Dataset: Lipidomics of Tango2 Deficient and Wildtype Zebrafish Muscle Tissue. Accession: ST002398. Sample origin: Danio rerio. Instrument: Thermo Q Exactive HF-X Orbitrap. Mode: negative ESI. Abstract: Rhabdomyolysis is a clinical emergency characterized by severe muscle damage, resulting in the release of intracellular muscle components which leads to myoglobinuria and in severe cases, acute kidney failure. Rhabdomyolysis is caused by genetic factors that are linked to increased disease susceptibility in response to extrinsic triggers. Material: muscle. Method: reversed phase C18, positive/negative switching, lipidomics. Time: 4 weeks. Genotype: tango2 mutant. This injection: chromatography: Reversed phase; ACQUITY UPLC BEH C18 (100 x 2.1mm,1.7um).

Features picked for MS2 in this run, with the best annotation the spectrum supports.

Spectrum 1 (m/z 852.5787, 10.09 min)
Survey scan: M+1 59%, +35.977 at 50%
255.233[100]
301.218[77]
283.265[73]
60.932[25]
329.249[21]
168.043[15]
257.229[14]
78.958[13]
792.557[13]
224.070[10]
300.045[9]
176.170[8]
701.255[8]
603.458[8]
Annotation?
Fragments are those of a phosphatidylcholine. Mass fits PC 18:0_20:5, C46H82NO8P, as [M+HCOO]-.
Peaks: 792.557 C45H79NO8P- | 603.458 C37H64O4P- | 329.249 C22H33O2- | 301.218 C20H29O2- | 300.045 C15H11NO4P- | 283.265 C18H35O2- | 257.229 C19H29- | 255.233 C16H31O2- | 224.070 C7H15NO5P- | 168.043 C4H11NO4P-

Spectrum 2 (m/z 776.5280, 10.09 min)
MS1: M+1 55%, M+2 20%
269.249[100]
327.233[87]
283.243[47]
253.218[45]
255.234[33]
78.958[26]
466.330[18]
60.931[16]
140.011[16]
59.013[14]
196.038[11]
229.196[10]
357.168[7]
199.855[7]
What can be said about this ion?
Level 3: PE 17:0_22:6 | C44H76NO8P | [M-H]-.
Peaks: 357.168 C28H21- | 327.233 C22H31O2- | 269.249 C17H33O2- | 255.234 C16H31O2- | 253.218 C16H29O2- | 196.038 C9H8O5-• | 140.011 C6H4O4-•

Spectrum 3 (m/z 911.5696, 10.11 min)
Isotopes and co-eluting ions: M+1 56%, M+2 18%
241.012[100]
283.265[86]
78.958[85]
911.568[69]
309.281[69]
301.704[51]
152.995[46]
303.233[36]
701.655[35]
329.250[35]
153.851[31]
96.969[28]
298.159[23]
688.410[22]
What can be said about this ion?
Fragments are those of a phosphatidylinositol. Mass fits PI 40:5, C49H85O13P, as [M-H]-.
Peaks: 911.568 precursor | 329.250 C22H33O2- | 309.281 C20H37O2- | 303.233 C20H31O2- | 298.159 C19H22O3-• | 283.265 C18H35O2- | 241.012 C6H10O8P-

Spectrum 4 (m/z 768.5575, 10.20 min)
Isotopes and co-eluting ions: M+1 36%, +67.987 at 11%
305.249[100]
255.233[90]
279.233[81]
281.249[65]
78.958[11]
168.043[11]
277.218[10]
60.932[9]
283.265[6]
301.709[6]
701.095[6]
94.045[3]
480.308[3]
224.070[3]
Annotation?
Lipid PE 38:3 (C43H80NO8P, [M-H]-); chains and positions are not fixed. Estimated probability 0.96.
Peaks: 305.249 C20H33O2- | 283.265 C18H35O2- | 281.249 C18H33O2- | 279.233 C18H31O2- | 277.218 C18H29O2- | 255.233 C16H31O2- | 168.043 C4H11NO4P-

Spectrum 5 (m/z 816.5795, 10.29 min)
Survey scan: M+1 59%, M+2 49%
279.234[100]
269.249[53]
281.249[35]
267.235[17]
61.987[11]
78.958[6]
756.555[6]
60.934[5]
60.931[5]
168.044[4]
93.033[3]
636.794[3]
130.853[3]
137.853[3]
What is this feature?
[M+HCOO]- of PC 17:0_18:2, C43H82NO8P (rule-based lipid annotation).
Peaks: 756.555 C42H79NO8P- | 281.249 C18H33O2- | 279.234 C18H31O2- | 269.249 C17H33O2- | 267.235 C17H31O2-

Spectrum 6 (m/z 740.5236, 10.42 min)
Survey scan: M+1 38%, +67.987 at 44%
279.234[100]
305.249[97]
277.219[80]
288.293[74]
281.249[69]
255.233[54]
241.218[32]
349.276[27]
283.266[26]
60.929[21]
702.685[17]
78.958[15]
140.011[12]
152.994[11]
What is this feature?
PE 36:3, C41H76NO8P, [M-H]-; phosphatidylethanolamine by its class-specific fragments.
Peaks: 349.276 C22H37O3- | 305.249 C20H33O2- | 288.293 C17H38NO2- | 283.266 C18H35O2- | 281.249 C18H33O2- | 279.234 C18H31O2- | 277.219 C18H29O2- | 255.233 C16H31O2- | 241.218 C15H29O2- | 140.011 C2H7NO4P-

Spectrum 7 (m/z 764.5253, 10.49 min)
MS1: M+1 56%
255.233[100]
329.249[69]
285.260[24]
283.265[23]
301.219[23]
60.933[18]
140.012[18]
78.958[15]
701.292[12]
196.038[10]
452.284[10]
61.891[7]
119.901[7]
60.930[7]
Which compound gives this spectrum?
Fragments are those of a phosphatidylethanolamine. Mass fits PE 16:0_22:5, C43H76NO8P, as [M-H]-.
Peaks: 329.249 C22H33O2- | 301.219 C20H29O2- | 285.260 C21H33- | 283.265 C18H35O2- | 255.233 C16H31O2- | 196.038 C5H11NO5P- | 140.012 C2H7NO4P-

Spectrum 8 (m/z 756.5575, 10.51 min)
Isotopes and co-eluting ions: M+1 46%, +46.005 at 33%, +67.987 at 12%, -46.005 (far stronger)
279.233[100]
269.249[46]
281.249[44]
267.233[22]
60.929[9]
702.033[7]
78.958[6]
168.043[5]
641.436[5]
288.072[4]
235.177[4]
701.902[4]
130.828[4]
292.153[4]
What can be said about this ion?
Composition C42H79NO8P-; not identified further. Estimated probability 0.99.
Peaks: 279.233 C18H31O2- | 269.249 C17H33O2-

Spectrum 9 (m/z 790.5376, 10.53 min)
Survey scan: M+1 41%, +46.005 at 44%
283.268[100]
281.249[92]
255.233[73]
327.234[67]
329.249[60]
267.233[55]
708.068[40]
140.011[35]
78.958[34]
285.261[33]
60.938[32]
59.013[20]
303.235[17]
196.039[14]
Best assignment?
Level 3: PE 18:1_22:5 | C45H78NO8P | [M-H]-.
Peaks: 329.249 C22H33O2- | 327.234 C22H31O2- | 303.235 C20H31O2- | 285.261 C21H33- | 281.249 C18H33O2- | 255.233 C16H31O2- | 196.039 C5H11NO5P-

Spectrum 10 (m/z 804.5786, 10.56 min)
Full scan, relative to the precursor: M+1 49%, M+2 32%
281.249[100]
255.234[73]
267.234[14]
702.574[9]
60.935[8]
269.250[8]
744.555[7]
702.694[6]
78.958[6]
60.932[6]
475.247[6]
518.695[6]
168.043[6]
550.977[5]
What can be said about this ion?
Head-group and chain ions give phosphatidylcholine: PC 16:0_18:1, C42H82NO8P, [M+HCOO]-.
Peaks: 744.555 C41H79NO8P- | 702.574 C43H76NO6- | 475.247 C23H40O8P- | 281.249 C18H33O2- | 269.250 C17H33O2- | 267.234 C17H31O2- | 255.234 C16H31O2- | 168.043 C4H11NO4P-

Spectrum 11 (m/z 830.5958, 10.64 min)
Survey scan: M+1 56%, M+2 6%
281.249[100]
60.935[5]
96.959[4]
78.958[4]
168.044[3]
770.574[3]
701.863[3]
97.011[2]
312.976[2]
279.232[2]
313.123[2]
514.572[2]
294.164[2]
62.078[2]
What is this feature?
Fragments are those of a phosphatidylcholine. Mass fits PC 18:1_18:1, C44H84NO8P, as [M+HCOO]-.
Peaks: 281.249 C18H33O2-

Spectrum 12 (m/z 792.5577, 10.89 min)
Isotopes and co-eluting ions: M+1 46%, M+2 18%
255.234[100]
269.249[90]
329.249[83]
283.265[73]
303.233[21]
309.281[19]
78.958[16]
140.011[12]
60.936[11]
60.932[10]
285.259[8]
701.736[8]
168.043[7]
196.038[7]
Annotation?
Head-group and chain ions give phosphatidylethanolamine: PE 18:0_22:5, C45H80NO8P, [M-H]-.
Peaks: 329.249 C22H33O2- | 309.281 C20H37O2- | 303.233 C20H31O2- | 285.259 C21H33- | 283.265 C18H35O2- | 269.249 C17H33O2- | 255.234 C16H31O2- | 168.043 C4H11NO4P- | 140.011 C6H4O4-•

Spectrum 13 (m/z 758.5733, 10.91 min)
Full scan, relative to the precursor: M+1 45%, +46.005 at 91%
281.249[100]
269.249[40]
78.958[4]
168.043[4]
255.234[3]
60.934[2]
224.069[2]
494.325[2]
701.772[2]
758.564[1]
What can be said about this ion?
Likely formula C42H82NO8P ([M-H]-, ion C42H81NO8P-). Estimated probability 0.99.
Peaks: 281.249 C18H33O2- | 269.249 C17H33O2-

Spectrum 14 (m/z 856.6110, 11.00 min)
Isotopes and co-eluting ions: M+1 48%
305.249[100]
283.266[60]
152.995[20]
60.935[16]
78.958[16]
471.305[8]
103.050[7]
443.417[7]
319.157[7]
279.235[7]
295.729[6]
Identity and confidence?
Likely formula C46H86NO8P ([M+HCOO]-, ion C47H87NO10P-). Class: Glycerophospholipids. Estimated probability 0.93.
Peaks: 319.157 C18H23O5- | 305.249 C20H33O2- | 283.266 C18H35O2- | 279.235 C18H31O2-

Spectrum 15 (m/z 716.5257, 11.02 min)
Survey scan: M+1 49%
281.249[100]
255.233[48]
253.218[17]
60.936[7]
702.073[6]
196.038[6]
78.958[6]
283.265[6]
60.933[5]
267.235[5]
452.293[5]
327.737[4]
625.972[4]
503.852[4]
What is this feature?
Fragments are those of a phosphatidylethanolamine. Mass fits PE 16:0_18:1, C39H76NO8P, as [M-H]-.
Peaks: 283.265 C18H35O2- | 281.249 C18H33O2- | 267.235 C17H31O2- | 255.233 C16H31O2- | 253.218 C16H29O2- | 196.038 C5H11NO5P-

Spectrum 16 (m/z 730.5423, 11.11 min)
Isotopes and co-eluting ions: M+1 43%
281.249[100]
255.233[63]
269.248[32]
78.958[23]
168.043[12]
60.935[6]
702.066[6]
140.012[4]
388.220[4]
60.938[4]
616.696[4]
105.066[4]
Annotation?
Head-group and chain ions give phosphatidylethanolamine: PE 17:0_18:1, C40H78NO8P, [M-H]-.
Peaks: 281.249 C18H33O2- | 255.233 C16H31O2- | 168.043 C4H11NO4P- | 140.012 C2H7NO4P-

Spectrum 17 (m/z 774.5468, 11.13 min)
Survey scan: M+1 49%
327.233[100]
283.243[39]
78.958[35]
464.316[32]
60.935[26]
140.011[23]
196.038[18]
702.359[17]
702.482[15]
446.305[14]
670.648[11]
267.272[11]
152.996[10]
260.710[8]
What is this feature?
Likely formula C45H78NO7P ([M-H]-, ion C45H77NO7P-). Class: Glycerophospholipids. Estimated probability 0.97.
Peaks: 702.482 C45H67O4P-• | 464.316 C23H47NO6P- | 446.305 C23H45NO5P- | 327.233 C15H36O5P- | 283.243 C21H31- | 152.996 C3H6O5P-

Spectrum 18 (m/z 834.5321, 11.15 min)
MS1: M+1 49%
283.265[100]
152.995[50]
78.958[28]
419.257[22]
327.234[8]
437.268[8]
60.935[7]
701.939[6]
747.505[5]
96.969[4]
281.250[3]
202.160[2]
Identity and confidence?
Likely formula C46H78NO10P ([M-H]-, ion C46H77NO10P-). Estimated probability 0.98.
Peaks: 437.268 C21H42O7P- | 419.257 C21H40O6P- | 327.234 C22H31O2- | 283.265 C18H35O2-

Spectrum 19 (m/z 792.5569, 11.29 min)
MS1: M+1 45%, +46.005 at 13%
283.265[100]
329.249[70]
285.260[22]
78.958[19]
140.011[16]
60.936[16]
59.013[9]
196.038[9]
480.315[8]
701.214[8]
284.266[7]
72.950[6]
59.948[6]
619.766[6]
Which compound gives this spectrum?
[M-H]- of PE 18:0_22:5, C45H80NO8P (rule-based lipid annotation).
Peaks: 329.249 C22H33O2- | 285.260 C21H33- | 283.265 C18H35O2- | 196.038 C5H11NO5P- | 140.011 C6H4O4-•

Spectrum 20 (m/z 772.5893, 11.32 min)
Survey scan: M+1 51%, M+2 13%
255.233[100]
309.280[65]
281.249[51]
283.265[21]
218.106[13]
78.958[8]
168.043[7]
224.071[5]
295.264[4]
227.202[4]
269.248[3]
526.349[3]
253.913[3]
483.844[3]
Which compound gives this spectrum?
Likely formula C43H84NO8P ([M-H]-, ion C43H83NO8P-). Estimated probability 0.95.
Peaks: 309.280 C20H37O2- | 283.265 C18H35O2- | 281.249 C18H33O2- | 255.233 C16H31O2- | 224.071 C7H15NO5P- | 168.043 C4H11NO4P-
